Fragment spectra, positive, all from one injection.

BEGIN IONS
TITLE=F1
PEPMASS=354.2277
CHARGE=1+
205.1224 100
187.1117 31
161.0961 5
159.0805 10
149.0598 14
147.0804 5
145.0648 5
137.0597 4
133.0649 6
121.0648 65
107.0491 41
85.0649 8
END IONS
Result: The ion is C19H32NO5+. Confidence 0.99. Retention time: 4.5 min.
Peak assignments: 205.1224 C13H17O2+ | 187.1117 C13H15O+ | 161.0961 C11H13O+ | 159.0805 C11H11O+ | 149.0598 C9H9O2+ | 147.0804 C10H11O+ | 145.0648 C10H9O+ | 137.0597 C8H9O2+ | 133.0649 C9H9O+ | 121.0648 C8H9O+ | 107.0491 C7H7O+ | 85.0649 C5H9O+

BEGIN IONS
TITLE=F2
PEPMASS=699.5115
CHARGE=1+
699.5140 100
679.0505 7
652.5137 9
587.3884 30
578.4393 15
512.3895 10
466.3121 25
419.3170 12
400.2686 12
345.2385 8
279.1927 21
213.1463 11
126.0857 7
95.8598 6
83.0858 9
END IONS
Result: Unknown. Retention time: 4.5 min.

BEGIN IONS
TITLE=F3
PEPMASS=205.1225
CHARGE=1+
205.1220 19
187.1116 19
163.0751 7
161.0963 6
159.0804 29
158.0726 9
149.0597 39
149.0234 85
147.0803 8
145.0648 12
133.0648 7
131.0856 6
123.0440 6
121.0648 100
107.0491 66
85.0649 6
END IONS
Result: The ion is C13H17O2+. Confidence 1.00. Co-elutes with F1, which gives this ion as a fragment: possibly formed in the source. Retention time: 4.5 min.
Peak assignments: 205.1220 C13H17O2+ precursor | 187.1116 C13H15O+ | 163.0751 C10H11O2+ | 161.0963 C11H13O+ | 159.0804 C11H11O+ | 149.0597 C9H9O2+ | 147.0803 C10H11O+ | 145.0648 C10H9O+ | 133.0648 C9H9O+ | 131.0856 C10H11+ | 123.0440 C7H7O2+ | 121.0648 C8H9O+ | 107.0491 C7H7O+ | 85.0649 C5H9O+

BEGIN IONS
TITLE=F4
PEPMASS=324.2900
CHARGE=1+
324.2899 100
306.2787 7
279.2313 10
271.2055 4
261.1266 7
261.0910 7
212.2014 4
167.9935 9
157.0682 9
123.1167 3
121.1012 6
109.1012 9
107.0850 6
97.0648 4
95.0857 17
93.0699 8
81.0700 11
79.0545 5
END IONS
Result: The ion is C20H38NO2+. Confidence 1.00. Retention time: 4.5 min.
Peak assignments: 324.2899 C20H38NO2+ precursor | 306.2787 C20H36NO+ | 279.2313 C18H31O2+ | 212.2014 C13H26NO+ | 123.1167 C9H15+ | 121.1012 C9H13+ | 109.1012 C8H13+ | 107.0850 C8H11+ | 97.0648 C6H9O+ | 95.0857 C7H11+ | 93.0699 C7H9+ | 81.0700 C6H9+ | 79.0545 C6H7+

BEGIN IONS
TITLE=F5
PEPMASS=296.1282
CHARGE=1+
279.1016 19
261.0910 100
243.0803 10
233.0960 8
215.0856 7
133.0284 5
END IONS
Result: The ion is C18H18NO3+. Confidence 1.00. Retention time: 4.5 min.
Peak assignments: 279.1016 C18H15O3+ | 261.0910 C18H13O2+ | 243.0803 C18H11O+ | 233.0960 C17H13O+ | 215.0856 C17H11+ | 133.0284 C8H5O2+

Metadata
Species: Marinobacter
Mass spectrometer: Q Exactive
Preparation in this study: C18 reversed-phase UHPLC on a Thermo Q Exactive, positive polarity data-dependent MS/MS.
Treatment: iron 3 mM
Data set: Bacterial inhibitory zone exp 20190118
Keywords: bacteria
Accession: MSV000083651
